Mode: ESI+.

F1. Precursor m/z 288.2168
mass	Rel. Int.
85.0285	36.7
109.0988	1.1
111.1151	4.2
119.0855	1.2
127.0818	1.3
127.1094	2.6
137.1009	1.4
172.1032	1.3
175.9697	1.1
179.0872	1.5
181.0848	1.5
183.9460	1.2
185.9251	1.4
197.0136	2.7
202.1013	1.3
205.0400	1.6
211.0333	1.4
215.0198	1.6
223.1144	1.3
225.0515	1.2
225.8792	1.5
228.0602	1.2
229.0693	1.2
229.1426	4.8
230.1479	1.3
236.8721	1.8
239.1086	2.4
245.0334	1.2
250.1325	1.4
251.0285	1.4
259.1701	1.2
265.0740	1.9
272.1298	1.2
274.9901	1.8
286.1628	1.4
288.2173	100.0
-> Composition C15H30NO4+; not identified further. Retention 3.8 min.
Annotated peaks: m/z 85.0285 C4H5O2+; m/z 229.1426 C12H21O4+ (loss of C3H9N); m/z 288.2173 C15H30NO4+ precursor

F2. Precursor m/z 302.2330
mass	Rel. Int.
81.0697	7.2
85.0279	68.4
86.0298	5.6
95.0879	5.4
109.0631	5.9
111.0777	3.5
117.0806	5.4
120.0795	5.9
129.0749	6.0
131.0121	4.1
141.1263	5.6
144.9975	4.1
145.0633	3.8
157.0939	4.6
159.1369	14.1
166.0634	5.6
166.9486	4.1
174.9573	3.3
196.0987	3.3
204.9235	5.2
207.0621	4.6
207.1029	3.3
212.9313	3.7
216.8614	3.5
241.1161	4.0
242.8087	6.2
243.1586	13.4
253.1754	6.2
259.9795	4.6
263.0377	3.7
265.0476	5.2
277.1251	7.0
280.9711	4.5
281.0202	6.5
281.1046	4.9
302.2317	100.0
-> Composition C16H32NO4+; not identified further. Retention 4.0 min.
Annotated peaks: m/z 81.0697 C6H9+; m/z 85.0279 C4H5O2+; m/z 120.0795 C8H10N+; m/z 141.1263 C9H17O+; m/z 159.1369 C9H19O2+; m/z 243.1586 C13H23O4+ (loss of C3H9N); m/z 302.2317 C16H32NO4+ precursor

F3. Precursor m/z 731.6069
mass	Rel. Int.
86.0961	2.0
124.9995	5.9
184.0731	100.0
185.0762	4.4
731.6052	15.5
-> Composition C41H84N2O6P+; not identified further. Retention 11.4 min.
Annotated peaks: m/z 124.9995 C2H6O4P+; m/z 184.0731 C5H15NO4P+

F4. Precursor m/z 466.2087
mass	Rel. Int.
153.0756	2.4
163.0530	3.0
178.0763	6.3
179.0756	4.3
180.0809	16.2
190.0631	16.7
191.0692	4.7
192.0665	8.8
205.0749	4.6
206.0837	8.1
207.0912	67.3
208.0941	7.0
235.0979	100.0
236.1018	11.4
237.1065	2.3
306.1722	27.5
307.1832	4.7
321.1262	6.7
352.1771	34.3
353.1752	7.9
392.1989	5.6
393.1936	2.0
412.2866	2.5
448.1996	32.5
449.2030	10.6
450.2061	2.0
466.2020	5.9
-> C24H28N5O5+; most likely C24H27N5O5 as [M+H]+. No structure assigned. Class: Carboxylic acids and derivatives. Retention 4.2 min.
Candidates for C24H27N5O5 [M+H]+, with the chance of each: 0.22 CC(C)C(C(=O)O)N(Cc1ccc(-c2ccccc2-c2nn[nH]n2)cc1)C(=O)CCCC(=O)O (in silico); 0.78 other
Annotated peaks: m/z 180.0809 C13H10N+; m/z 205.0749 C14H9N2+; m/z 207.0912 C14H11N2+; m/z 235.0979 C14H11N4+; m/z 306.1722 C20H22N2O+•; m/z 466.2020 C24H28N5O5+ precursor

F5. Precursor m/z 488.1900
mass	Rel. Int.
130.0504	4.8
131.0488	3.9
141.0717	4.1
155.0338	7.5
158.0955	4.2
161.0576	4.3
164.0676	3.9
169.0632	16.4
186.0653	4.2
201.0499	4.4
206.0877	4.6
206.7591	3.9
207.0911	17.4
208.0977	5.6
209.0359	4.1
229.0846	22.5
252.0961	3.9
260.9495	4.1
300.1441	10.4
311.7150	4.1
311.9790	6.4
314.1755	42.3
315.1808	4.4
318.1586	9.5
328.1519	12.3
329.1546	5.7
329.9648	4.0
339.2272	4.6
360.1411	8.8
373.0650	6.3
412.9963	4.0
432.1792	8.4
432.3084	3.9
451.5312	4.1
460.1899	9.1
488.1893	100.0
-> C24H27N5NaO5+; most likely C24H27N5O5 as [M+Na]+. No structure assigned. This ion alone may not settle the call. Retention 4.2 min.
Annotated peaks: m/z 130.0504 C5H8NO3+; m/z 131.0488 C9H7O+; m/z 158.0955 C11H12N+; m/z 161.0576 C8H10NaO2+; m/z 164.0676 C7H11NNaO2+; m/z 169.0632 C10H7N3+•; m/z 186.0653 C10H8N3O+; m/z 201.0499 C7H9N2O5+; m/z 206.0877 C5H12N5O4+; m/z 207.0911 C14H11N2+; m/z 229.0846 C14H13O3+; m/z 300.1441 C15H18N5O2+; m/z 314.1755 C19H24NO3+; m/z 318.1586 C20H20N3O+; m/z 360.1411 C18H19N5NaO2+; m/z 373.0650 C18H12N3NaO5+•; m/z 432.1792 C24H24N4O4+•; m/z 488.1893 C24H27N5NaO5+ precursor

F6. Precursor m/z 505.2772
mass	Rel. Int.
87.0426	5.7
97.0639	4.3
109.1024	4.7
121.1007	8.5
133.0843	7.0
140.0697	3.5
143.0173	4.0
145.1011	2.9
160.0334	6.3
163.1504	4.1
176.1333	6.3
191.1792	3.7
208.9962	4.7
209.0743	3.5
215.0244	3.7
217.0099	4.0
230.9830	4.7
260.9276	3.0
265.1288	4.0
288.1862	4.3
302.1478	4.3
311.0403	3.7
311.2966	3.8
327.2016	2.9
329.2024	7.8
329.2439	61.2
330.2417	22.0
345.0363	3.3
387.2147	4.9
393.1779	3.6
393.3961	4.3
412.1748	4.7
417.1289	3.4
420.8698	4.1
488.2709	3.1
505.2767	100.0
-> Composition C26H42NaO8+; not identified further. Retention 5.9 min.
Annotated peaks: m/z 97.0639 C6H9O+; m/z 121.1007 C9H13+; m/z 143.0173 C2H7O7+; m/z 145.1011 C11H13+; m/z 191.1792 C14H23+; m/z 217.0099 C9H6NaO5+; m/z 327.2016 C14H31O8+; m/z 329.2439 C20H34NaO2+; m/z 505.2767 C26H42NaO8+ precursor

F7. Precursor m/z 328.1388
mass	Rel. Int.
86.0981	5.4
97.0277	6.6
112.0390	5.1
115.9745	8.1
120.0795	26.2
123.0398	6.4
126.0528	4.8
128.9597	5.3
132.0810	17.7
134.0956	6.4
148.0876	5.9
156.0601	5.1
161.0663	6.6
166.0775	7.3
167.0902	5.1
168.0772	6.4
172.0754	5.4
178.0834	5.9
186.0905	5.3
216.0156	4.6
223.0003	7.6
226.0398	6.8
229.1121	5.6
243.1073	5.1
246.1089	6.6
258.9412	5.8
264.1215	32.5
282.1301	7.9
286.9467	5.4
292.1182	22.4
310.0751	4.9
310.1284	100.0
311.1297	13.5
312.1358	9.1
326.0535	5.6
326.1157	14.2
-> Composition C15H22NO7+; not identified further. Retention 0.6 min.
Annotated peaks: m/z 97.0277 C5H5O2+; m/z 112.0390 C5H6NO2+; m/z 120.0795 C8H10N+; m/z 132.0810 C9H10N+; m/z 134.0956 C9H12N+; m/z 167.0902 C6H15O5+; m/z 172.0754 C11H10NO+; m/z 186.0905 C12H12NO+; m/z 264.1215 C14H18NO4+ (loss of CH2O2 + H2O); m/z 292.1182 C15H18NO5+ (loss of 2 H2O); m/z 310.1284 C15H20NO6+ (loss of H2O)

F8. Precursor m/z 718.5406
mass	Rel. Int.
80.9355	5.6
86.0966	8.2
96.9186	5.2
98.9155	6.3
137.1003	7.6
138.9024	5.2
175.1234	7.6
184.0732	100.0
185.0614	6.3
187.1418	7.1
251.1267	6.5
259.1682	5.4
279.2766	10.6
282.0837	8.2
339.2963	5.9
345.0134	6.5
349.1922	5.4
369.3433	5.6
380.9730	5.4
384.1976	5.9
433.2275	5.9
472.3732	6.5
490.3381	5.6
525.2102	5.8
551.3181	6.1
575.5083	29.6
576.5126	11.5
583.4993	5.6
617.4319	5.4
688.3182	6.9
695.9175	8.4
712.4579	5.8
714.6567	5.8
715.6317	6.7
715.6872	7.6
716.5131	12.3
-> Lipid: PC 31:1 (C39H76NO8P, [M+H]+). Retention 14.0 min.
Annotated peaks: m/z 86.0966 C5H12N+; m/z 184.0732 C5H15NO4P+; m/z 251.1267 C14H19O4+; m/z 259.1682 C17H23O2+; m/z 349.1922 C20H30O3P+

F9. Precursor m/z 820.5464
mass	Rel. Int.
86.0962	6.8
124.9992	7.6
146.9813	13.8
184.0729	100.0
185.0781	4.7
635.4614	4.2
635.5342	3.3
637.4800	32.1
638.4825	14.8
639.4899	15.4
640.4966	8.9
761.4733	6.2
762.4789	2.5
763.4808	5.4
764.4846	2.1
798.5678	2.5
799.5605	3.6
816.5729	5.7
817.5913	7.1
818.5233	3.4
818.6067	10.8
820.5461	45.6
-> Composition C44H80NNaO9P+; not identified further. Retention 10.3 min.
Annotated peaks: m/z 86.0962 C5H12N+; m/z 146.9813 C2H5NaO4P+; m/z 639.4899 C41H68O3P+; m/z 761.4733 C41H71NaO9P+ (loss of C3H9N); m/z 820.5461 C44H80NNaO9P+ precursor

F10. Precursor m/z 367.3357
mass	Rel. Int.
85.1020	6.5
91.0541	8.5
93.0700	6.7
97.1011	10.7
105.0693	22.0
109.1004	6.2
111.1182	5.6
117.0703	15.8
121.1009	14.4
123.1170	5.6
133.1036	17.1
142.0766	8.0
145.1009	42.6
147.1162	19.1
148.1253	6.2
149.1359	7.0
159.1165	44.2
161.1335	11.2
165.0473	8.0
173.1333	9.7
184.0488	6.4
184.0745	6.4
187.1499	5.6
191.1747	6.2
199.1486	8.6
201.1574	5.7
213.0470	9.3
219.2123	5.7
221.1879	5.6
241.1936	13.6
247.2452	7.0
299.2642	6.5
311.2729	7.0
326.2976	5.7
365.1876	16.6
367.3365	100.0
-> Composition C27H43+; not identified further. Retention 10.6 min.
Candidates for C27H42 [M+H]+, with the chance of each: 0.14 CC(C)=CCCC(C)C1CCC2C3CC=C4C=CCCC4(C)C3CCC12C; 0.07 CC(C)=CCCC(C)C1CCC2C3=C(CCC21C)C1(C)CCCC=C1CC3; 0.04 CC(=CCCC(C)C)C1CCC2C3CC=C4C=CCCC4(C)C3CCC12C; 0.75 other
Annotated peaks: m/z 91.0541 C7H7+; m/z 93.0700 C7H9+; m/z 97.1011 C7H13+; m/z 105.0693 C8H9+; m/z 109.1004 C8H13+; m/z 117.0703 C9H9+; m/z 121.1009 C9H13+; m/z 123.1170 C9H15+; m/z 142.0766 C11H10+•; m/z 145.1009 C11H13+; m/z 147.1162 C11H15+; m/z 159.1165 C12H15+; m/z 241.1936 C18H25+; m/z 311.2729 C23H35+ (loss of C4H8); m/z 367.3365 C27H43+ precursor

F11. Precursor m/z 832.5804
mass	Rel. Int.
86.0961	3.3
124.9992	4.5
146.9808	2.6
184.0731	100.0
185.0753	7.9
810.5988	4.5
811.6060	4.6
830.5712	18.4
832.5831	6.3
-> Composition C46H84NNaO8P+; not identified further. Class: Glycerophospholipids. This ion alone may not settle the call. Retention 12.4 min.

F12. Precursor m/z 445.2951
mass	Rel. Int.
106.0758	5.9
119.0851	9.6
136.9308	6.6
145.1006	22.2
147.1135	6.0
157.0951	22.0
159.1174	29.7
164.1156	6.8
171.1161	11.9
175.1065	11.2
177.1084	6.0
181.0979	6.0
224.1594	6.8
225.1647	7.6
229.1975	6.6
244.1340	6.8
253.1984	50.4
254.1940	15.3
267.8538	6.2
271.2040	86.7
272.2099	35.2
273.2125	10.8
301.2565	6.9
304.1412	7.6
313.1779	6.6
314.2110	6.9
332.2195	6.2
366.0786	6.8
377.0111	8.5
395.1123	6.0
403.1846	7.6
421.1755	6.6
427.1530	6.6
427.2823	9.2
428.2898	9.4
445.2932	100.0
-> Composition C27H41O5+; not identified further. Retention 7.1 min.
Candidates for C27H40O5 [M+H]+, with the chance of each: 0.10 CC12CCC3C(CC=C4CC(OC(=O)CCCCCCC(=O)O)CCC43C)C1CCC2=O; 0.90 other
Annotated peaks: m/z 119.0851 C9H11+; m/z 145.1006 C11H13+; m/z 159.1174 C12H15+; m/z 171.1161 C13H15+; m/z 271.2040 C19H27O+; m/z 313.1779 C20H25O3+; m/z 427.2823 C27H39O4+ (loss of H2O); m/z 428.2898 C27H40O4+•; m/z 445.2932 C27H41O5+ precursor

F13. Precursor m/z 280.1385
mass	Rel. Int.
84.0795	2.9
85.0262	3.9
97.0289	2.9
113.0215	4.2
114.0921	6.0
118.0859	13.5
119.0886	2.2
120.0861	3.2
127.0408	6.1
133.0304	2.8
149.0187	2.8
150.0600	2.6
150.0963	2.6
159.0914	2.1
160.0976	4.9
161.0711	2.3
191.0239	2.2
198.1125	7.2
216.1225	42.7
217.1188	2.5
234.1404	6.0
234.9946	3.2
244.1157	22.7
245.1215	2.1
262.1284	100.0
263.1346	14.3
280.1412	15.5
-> C11H22NO7+; most likely C11H21NO7 as [M+H]+. No structure assigned. Retention 0.4 min.
Candidates for C11H21NO7 [M+H]+, with the chance of each: 0.22 N-(1-Deoxy-1-fructosyl)valine, CC(C)C(NCC1(O)OC(CO)C(O)C1O)C(=O)O; 0.12 CC(C)C(NCC(=O)C(O)C(O)C(O)CO)C(=O)O; 0.09 N-(1-deoxy-fructopyranos-1-yl)-valine betaine, CC(C)C(NCC1(O)OCC(O)C(O)C1O)C(=O)O; 0.07 CC(C)C(NC(C=O)C(O)C(O)C(O)CO)C(=O)O; 0.50 other
Annotated peaks: m/z 118.0859 C5H12NO2+; m/z 198.1125 C10H16NO3+ (loss of CH6O4); m/z 216.1225 C10H18NO4+ (loss of CH2O2 + H2O); m/z 262.1284 C11H20NO6+ (loss of H2O); m/z 280.1412 C11H22NO7+ precursor

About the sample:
Species: Homo sapiens
Acquired on: maXis 4G
Preparation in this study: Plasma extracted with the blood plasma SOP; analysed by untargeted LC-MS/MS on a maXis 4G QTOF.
Clinical group: liver cirrhosis
Material: blood plasma
Title: Nobel twin study blood plasma
